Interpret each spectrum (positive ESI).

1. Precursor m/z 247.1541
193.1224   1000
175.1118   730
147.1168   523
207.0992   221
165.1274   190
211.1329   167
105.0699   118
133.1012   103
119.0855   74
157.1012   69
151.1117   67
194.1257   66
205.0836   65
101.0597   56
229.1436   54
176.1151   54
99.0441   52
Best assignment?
Ion C12H23O5+, likely [M+H]+ of C12H22O5; structure open. (p = 0.99). Eluted at 3.0 min.
Candidates for C12H22O5 [M+H]+, with the chance of each: 6-hydroxydodecanedioic acid, O=C(O)CCCCCC(O)CCCCC(=O)O, p=0.12 | 5-hydroxydodecanedioic acid, O=C(O)CCCCCCC(O)CCCC(=O)O, p=0.07 | not listed, p=0.81
Fragment ions: m/z 229.1436 C12H21O4+ | m/z 211.1329 C12H19O3+ | m/z 193.1224 C12H17O2+ | m/z 175.1118 C12H15O+ | m/z 165.1274 C11H17O+ | m/z 157.1012 C12H13+ | m/z 151.1117 C10H15O+ | m/z 147.1168 C11H15+ | m/z 133.1012 C10H13+ | m/z 119.0855 C9H11+ | m/z 105.0699 C8H9+ | m/z 101.0597 C5H9O2+ | m/z 99.0441 C5H7O2+

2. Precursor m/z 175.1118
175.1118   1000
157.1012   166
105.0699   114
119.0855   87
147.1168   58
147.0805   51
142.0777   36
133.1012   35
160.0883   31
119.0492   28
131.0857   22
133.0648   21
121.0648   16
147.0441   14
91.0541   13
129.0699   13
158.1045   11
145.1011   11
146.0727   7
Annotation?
The ion is C12H15O+. May be an in-source fragment. (p = 1.00). Eluted at 3.0 min.
Fragment ions: m/z 175.1118 C12H15O+ precursor | m/z 160.0883 C11H12O+• | m/z 157.1012 C12H13+ | m/z 147.1168 C11H15+ | m/z 147.0805 C10H11O+ | m/z 145.1011 C11H13+ | m/z 142.0777 C11H10+• | m/z 133.1012 C10H13+ | m/z 133.0648 C9H9O+ | m/z 131.0857 C10H11+ | m/z 129.0699 C10H9+ | m/z 121.0648 C8H9O+ | m/z 119.0855 C9H11+ | m/z 119.0492 C8H7O+ | m/z 105.0699 C8H9+ | m/z 91.0541 C7H7+

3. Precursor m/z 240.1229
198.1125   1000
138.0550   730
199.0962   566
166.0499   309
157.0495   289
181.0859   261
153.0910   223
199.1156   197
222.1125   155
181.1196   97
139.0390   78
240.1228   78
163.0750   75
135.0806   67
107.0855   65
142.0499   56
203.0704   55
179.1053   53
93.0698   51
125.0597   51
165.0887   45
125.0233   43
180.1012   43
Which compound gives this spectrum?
The ion is C12H18NO4+. (p = 1.00). Eluted at 3.0 min.
Fragment ions: m/z 240.1228 C12H18NO4+ precursor | m/z 222.1125 C12H16NO3+ | m/z 199.0962 C10H15O4+ | m/z 198.1125 C10H16NO3+ | m/z 181.0859 C10H13O3+ | m/z 180.1012 C10H14NO2+ | m/z 166.0499 C8H8NO3+ | m/z 163.0750 C10H11O2+ | m/z 157.0495 C7H9O4+ | m/z 153.0910 C9H13O2+ | m/z 142.0499 C6H8NO3+ | m/z 139.0390 C7H7O3+ | m/z 138.0550 C7H8NO2+ | m/z 135.0806 C9H11O+ | m/z 125.0597 C7H9O2+ | m/z 125.0233 C6H5O3+ | m/z 107.0855 C8H11+ | m/z 93.0698 C7H9+

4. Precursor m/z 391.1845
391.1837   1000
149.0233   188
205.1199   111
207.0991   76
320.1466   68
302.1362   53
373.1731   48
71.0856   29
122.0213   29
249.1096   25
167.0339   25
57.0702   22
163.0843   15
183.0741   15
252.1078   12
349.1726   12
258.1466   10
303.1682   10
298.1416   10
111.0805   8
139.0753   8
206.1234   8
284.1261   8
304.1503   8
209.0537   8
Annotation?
Ion C18H28N2NaO6+, likely [M+Na]+ of C18H28N2O6; structure open. (p = 0.92). Eluted at 3.1 min.
Fragment ions: m/z 391.1837 C18H28N2NaO6+ precursor | m/z 373.1731 C18H26N2NaO5+ | m/z 349.1726 C16H26N2NaO5+ | m/z 320.1466 C15H23NNaO5+ | m/z 303.1682 C15H24N2NaO3+ | m/z 302.1362 C15H21NNaO4+ | m/z 298.1416 C16H21NNaO3+ | m/z 284.1261 C15H19NNaO3+ | m/z 258.1466 C14H21NNaO2+ | m/z 249.1096 C12H18NaO4+ | m/z 209.0537 C7H10N2NaO4+ | m/z 207.0991 C10H16NaO3+ | m/z 205.1199 C11H18NaO2+ | m/z 183.0741 C6H12N2NaO3+ | m/z 167.0339 C8H7O4+ | m/z 163.0843 C7H12N2NaO+ | m/z 149.0233 C8H5O3+ | m/z 139.0753 C8H11O2+ | m/z 122.0213 C4H5NNaO2+ | m/z 111.0805 C7H11O+ | m/z 71.0856 C5H11+ | m/z 57.0702 C4H9+

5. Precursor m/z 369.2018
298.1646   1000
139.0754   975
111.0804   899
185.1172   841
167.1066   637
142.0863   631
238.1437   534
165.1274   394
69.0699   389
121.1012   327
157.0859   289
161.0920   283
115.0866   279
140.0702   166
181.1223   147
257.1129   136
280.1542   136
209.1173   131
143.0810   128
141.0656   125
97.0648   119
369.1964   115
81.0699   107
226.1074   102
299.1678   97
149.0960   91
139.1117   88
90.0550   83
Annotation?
The ion is C18H29N2O6+. (p = 0.94). Eluted at 3.1 min.
Fragment ions: m/z 298.1646 C15H24NO5+ | m/z 280.1542 C15H22NO4+ | m/z 257.1129 C11H17N2O5+ | m/z 238.1437 C13H20NO3+ | m/z 226.1074 C11H16NO4+ | m/z 209.1173 C12H17O3+ | m/z 185.1172 C10H17O3+ | m/z 181.1223 C11H17O2+ | m/z 167.1066 C10H15O2+ | m/z 165.1274 C11H17O+ | m/z 161.0920 C6H13N2O3+ | m/z 157.0859 C8H13O3+ | m/z 149.0960 C10H13O+ | m/z 143.0810 C6H11N2O2+ | m/z 142.0863 C7H12NO2+ | m/z 141.0656 C6H9N2O2+ | m/z 140.0702 C7H10NO2+ | m/z 139.1117 C9H15O+ | m/z 139.0754 C8H11O2+ | m/z 115.0866 C5H11N2O+ | m/z 111.0804 C7H11O+ | m/z 97.0648 C6H9O+ | m/z 90.0550 C3H8NO2+ | m/z 81.0699 C6H9+ | m/z 69.0699 C5H9+

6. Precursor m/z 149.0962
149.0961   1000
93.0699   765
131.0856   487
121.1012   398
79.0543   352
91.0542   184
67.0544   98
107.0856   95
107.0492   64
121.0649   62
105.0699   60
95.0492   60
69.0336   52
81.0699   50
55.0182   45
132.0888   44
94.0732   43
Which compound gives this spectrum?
The ion is C10H13O+. (p = 1.00). Eluted at 3.1 min.
Fragment ions: m/z 149.0961 C10H13O+ precursor | m/z 131.0856 C10H11+ | m/z 121.0649 C8H9O+ | m/z 107.0856 C8H11+ | m/z 107.0492 C7H7O+ | m/z 105.0699 C8H9+ | m/z 95.0492 C6H7O+ | m/z 93.0699 C7H9+ | m/z 91.0542 C7H7+ | m/z 81.0699 C6H9+ | m/z 79.0543 C6H7+ | m/z 69.0336 C4H5O+ | m/z 67.0544 C5H7+ | m/z 55.0182 C3H3O+

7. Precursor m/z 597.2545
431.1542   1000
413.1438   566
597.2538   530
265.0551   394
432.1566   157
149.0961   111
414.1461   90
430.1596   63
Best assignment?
No confident match or formula. Eluted at 3.1 min.

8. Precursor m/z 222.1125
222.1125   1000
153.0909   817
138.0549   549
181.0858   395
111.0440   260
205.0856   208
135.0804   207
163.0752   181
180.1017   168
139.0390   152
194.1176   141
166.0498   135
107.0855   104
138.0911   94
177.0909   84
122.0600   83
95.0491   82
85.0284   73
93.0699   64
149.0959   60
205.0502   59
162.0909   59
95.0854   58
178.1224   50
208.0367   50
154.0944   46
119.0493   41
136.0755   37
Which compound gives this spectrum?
The ion is C12H16NO3+. (p = 0.99). Eluted at 3.1 min.
Fragment ions: m/z 222.1125 C12H16NO3+ precursor | m/z 205.0856 C12H13O3+ | m/z 194.1176 C11H16NO2+ | m/z 181.0858 C10H13O3+ | m/z 180.1017 C10H14NO2+ | m/z 178.1224 C11H16NO+ | m/z 177.0909 C11H13O2+ | m/z 166.0498 C8H8NO3+ | m/z 163.0752 C10H11O2+ | m/z 162.0909 C10H12NO+ | m/z 153.0909 C9H13O2+ | m/z 149.0959 C10H13O+ | m/z 139.0390 C7H7O3+ | m/z 138.0911 C8H12NO+ | m/z 138.0549 C7H8NO2+ | m/z 136.0755 C8H10NO+ | m/z 135.0804 C9H11O+ | m/z 122.0600 C7H8NO+ | m/z 119.0493 C8H7O+ | m/z 111.0440 C6H7O2+ | m/z 107.0855 C8H11+ | m/z 95.0854 C7H11+ | m/z 95.0491 C6H7O+ | m/z 93.0699 C7H9+ | m/z 85.0284 C4H5O2+

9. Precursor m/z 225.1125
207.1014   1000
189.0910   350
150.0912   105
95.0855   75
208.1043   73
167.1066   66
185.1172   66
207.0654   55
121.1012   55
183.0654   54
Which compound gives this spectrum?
Ion C12H17O4+, likely [M+H]+ of C12H16O4; structure open. (p = 0.87). Eluted at 3.1 min.
Candidates for C12H16O4 [M+H]+, with the chance of each: Olivetolcarboxylic acid, CCCCCc1cc(O)cc(O)c1C(=O)O, p=0.07 | Diplodiol, CCC1CCc2occ(CO)c(=O)c2C1O, p=0.05 | not listed, p=0.88
Fragment ions: m/z 207.1014 C12H15O3+ | m/z 189.0910 C12H13O2+ | m/z 183.0654 C9H11O4+ | m/z 167.1066 C10H15O2+ | m/z 95.0855 C7H11+

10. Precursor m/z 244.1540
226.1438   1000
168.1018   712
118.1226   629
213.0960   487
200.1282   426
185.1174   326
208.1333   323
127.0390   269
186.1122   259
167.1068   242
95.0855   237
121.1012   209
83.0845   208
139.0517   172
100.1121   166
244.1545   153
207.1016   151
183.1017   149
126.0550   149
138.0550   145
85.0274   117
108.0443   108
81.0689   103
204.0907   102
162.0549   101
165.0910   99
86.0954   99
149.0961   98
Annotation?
The ion is C12H22NO4+. (p = 0.99). Eluted at 3.1 min.
Fragment ions: m/z 244.1545 C12H22NO4+ precursor | m/z 226.1438 C12H20NO3+ | m/z 208.1333 C12H18NO2+ | m/z 200.1282 C10H18NO3+ | m/z 186.1122 C9H16NO3+ | m/z 185.1174 C10H17O3+ | m/z 183.1017 C10H15O3+ | m/z 168.1018 C9H14NO2+ | m/z 167.1068 C10H15O2+ | m/z 165.0910 C10H13O2+ | m/z 149.0961 C10H13O+ | m/z 127.0390 C6H7O3+ | m/z 126.0550 C6H8NO2+ | m/z 118.1226 C6H16NO+ | m/z 108.0443 C6H6NO+ | m/z 100.1121 C6H14N+ | m/z 95.0855 C7H11+

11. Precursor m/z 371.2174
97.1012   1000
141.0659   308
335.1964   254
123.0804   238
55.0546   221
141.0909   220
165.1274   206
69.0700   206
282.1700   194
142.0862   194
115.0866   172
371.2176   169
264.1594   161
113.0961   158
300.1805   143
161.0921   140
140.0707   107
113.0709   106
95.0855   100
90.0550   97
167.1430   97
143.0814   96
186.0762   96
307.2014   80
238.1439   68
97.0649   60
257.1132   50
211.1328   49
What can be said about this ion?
Best ion formula, uncertain: C18H31N2O6+. This ion alone may not settle the call. (p = 0.66). Eluted at 3.1 min.
Fragment ions: m/z 371.2176 C18H31N2O6+ precursor | m/z 335.1964 C18H27N2O4+ | m/z 307.2014 C17H27N2O3+ | m/z 300.1805 C15H26NO5+ | m/z 282.1700 C15H24NO4+ | m/z 264.1594 C15H22NO3+ | m/z 257.1132 C11H17N2O5+ | m/z 238.1439 C13H20NO3+ | m/z 211.1328 C12H19O3+ | m/z 186.0762 C8H12NO4+ | m/z 167.1430 C11H19O+ | m/z 165.1274 C11H17O+ | m/z 161.0921 C6H13N2O3+ | m/z 143.0814 C6H11N2O2+ | m/z 142.0862 C7H12NO2+ | m/z 141.0909 C8H13O2+ | m/z 141.0659 C6H9N2O2+ | m/z 140.0707 C7H10NO2+ | m/z 123.0804 C8H11O+ | m/z 115.0866 C5H11N2O+ | m/z 113.0961 C7H13O+ | m/z 113.0709 C5H9N2O+ | m/z 97.1012 C7H13+ | m/z 97.0649 C6H9O+ | m/z 95.0855 C7H11+ | m/z 90.0550 C3H8NO2+ | m/z 69.0700 C5H9+ | m/z 55.0546 C4H7+

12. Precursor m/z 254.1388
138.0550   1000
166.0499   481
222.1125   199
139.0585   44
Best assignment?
Ion C13H20NO4+, likely [M+H]+ of C13H19NO4; structure open. (p = 0.91). Eluted at 3.1 min.
Fragment ions: m/z 222.1125 C12H16NO3+ | m/z 166.0499 C8H8NO3+ | m/z 138.0550 C7H8NO2+

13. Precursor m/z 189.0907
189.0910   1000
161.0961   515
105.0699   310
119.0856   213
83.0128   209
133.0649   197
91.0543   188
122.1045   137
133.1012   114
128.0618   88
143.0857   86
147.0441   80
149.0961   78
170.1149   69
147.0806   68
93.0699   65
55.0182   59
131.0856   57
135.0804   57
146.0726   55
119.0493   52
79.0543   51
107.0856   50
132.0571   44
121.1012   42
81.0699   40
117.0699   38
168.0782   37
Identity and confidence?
The ion is C12H13O2+. (p = 1.00). Eluted at 3.2 min.
Fragment ions: m/z 189.0910 C12H13O2+ precursor | m/z 161.0961 C11H13O+ | m/z 147.0806 C10H11O+ | m/z 147.0441 C9H7O2+ | m/z 146.0726 C10H10O+• | m/z 143.0857 C11H11+ | m/z 135.0804 C9H11O+ | m/z 133.1012 C10H13+ | m/z 133.0649 C9H9O+ | m/z 131.0856 C10H11+ | m/z 128.0618 C10H8+• | m/z 119.0856 C9H11+ | m/z 119.0493 C8H7O+ | m/z 117.0699 C9H9+ | m/z 107.0856 C8H11+ | m/z 105.0699 C8H9+ | m/z 93.0699 C7H9+ | m/z 91.0543 C7H7+ | m/z 83.0128 C4H3O2+ | m/z 81.0699 C6H9+ | m/z 79.0543 C6H7+ | m/z 55.0182 C3H3O+

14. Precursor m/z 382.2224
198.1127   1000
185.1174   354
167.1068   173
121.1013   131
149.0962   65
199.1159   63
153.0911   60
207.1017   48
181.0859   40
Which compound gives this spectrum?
The ion is C20H32NO6+. (p = 0.96). Eluted at 3.2 min.
Fragment ions: m/z 207.1017 C12H15O3+ | m/z 198.1127 C10H16NO3+ | m/z 185.1174 C10H17O3+ | m/z 181.0859 C10H13O3+ | m/z 167.1068 C10H15O2+ | m/z 153.0911 C9H13O2+ | m/z 149.0962 C10H13O+

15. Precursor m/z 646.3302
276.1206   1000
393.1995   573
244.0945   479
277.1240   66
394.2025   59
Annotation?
Unknown. Eluted at 3.2 min.

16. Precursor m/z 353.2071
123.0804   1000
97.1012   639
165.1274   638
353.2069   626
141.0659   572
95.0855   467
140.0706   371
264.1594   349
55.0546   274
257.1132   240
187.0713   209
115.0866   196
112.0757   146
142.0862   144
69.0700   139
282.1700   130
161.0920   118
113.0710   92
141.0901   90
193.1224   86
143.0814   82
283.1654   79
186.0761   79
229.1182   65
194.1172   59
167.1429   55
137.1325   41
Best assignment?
The ion is C18H29N2O5+. (p = 0.93). Eluted at 3.2 min.
Fragment ions: m/z 353.2069 C18H29N2O5+ precursor | m/z 283.1654 C14H23N2O4+ | m/z 282.1700 C15H24NO4+ | m/z 264.1594 C15H22NO3+ | m/z 257.1132 C11H17N2O5+ | m/z 229.1182 C10H17N2O4+ | m/z 194.1172 C11H16NO2+ | m/z 193.1224 C12H17O2+ | m/z 187.0713 C7H11N2O4+ | m/z 186.0761 C8H12NO4+ | m/z 167.1429 C11H19O+ | m/z 165.1274 C11H17O+ | m/z 161.0920 C6H13N2O3+ | m/z 143.0814 C6H11N2O2+ | m/z 142.0862 C7H12NO2+ | m/z 141.0901 C8H13O2+ | m/z 141.0659 C6H9N2O2+ | m/z 140.0706 C7H10NO2+ | m/z 137.1325 C10H17+ | m/z 123.0804 C8H11O+ | m/z 115.0866 C5H11N2O+ | m/z 113.0710 C5H9N2O+ | m/z 112.0757 C6H10NO+ | m/z 97.1012 C7H13+ | m/z 95.0855 C7H11+ | m/z 69.0700 C5H9+ | m/z 55.0546 C4H7+

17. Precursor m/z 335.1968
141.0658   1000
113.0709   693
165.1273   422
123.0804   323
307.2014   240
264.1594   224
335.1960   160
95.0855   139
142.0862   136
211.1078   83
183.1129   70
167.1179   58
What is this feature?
The ion is C18H27N2O4+. Likely class: Carboxylic acids and derivatives. (p = 0.93). Eluted at 3.2 min.
Fragment ions: m/z 335.1960 C18H27N2O4+ precursor | m/z 307.2014 C17H27N2O3+ | m/z 264.1594 C15H22NO3+ | m/z 211.1078 C10H15N2O3+ | m/z 183.1129 C9H15N2O2+ | m/z 167.1179 C9H15N2O+ | m/z 165.1273 C11H17O+ | m/z 142.0862 C7H12NO2+ | m/z 141.0658 C6H9N2O2+ | m/z 123.0804 C8H11O+ | m/z 113.0709 C5H9N2O+ | m/z 95.0855 C7H11+

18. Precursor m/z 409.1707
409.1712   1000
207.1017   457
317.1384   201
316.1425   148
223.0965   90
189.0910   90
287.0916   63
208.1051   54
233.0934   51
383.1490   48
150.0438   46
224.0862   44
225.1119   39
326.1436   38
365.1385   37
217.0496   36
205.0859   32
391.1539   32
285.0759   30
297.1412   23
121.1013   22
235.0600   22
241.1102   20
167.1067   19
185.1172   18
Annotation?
No annotation. Eluted at 3.2 min.

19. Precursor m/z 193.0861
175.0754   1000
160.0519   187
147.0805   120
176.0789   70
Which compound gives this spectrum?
Ion C11H13O3+, likely [M+H]+ of C11H12O3; structure open. (p = 0.93). Eluted at 3.2 min.
Fragment ions: m/z 175.0754 C11H11O2+ | m/z 160.0519 C10H8O2+• | m/z 147.0805 C10H11O+

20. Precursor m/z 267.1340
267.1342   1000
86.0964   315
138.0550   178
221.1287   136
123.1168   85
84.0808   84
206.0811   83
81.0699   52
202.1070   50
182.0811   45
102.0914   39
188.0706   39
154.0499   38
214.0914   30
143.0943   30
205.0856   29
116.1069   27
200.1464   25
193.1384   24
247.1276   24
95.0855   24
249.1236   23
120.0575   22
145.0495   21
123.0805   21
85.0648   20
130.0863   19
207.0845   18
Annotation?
Ion C13H19N2O4+, likely [M+H]+ of C13H18N2O4; structure open. (p = 0.81). Eluted at 3.2 min.
Fragment ions: m/z 267.1342 C13H19N2O4+ precursor | m/z 249.1236 C13H17N2O3+ | m/z 221.1287 C12H17N2O2+ | m/z 206.0811 C11H12NO3+ | m/z 205.0856 C12H13O3+ | m/z 202.1070 C9H16NO4+ | m/z 188.0706 C11H10NO2+ | m/z 182.0811 C9H12NO3+ | m/z 154.0499 C7H8NO3+ | m/z 145.0495 C6H9O4+ | m/z 138.0550 C7H8NO2+ | m/z 130.0863 C6H12NO2+ | m/z 123.1168 C9H15+ | m/z 123.0805 C8H11O+ | m/z 116.1069 C6H14NO+ | m/z 102.0914 C5H12NO+ | m/z 95.0855 C7H11+ | m/z 86.0964 C5H12N+ | m/z 85.0648 C5H9O+ | m/z 84.0808 C5H10N+ | m/z 81.0699 C6H9+

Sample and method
Organism: Alternaria
Acquired on: Q Exactive
Preparation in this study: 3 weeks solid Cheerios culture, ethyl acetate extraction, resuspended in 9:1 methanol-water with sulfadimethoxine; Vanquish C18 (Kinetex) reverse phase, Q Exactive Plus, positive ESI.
Material: fungal culture extract
Extract: ethyl acetate
Time: 3 weeks
Method: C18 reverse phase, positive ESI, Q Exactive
Project: Chemical and Genetic Fungal Diversity
Keywords: LCMS, ALTERNARIA
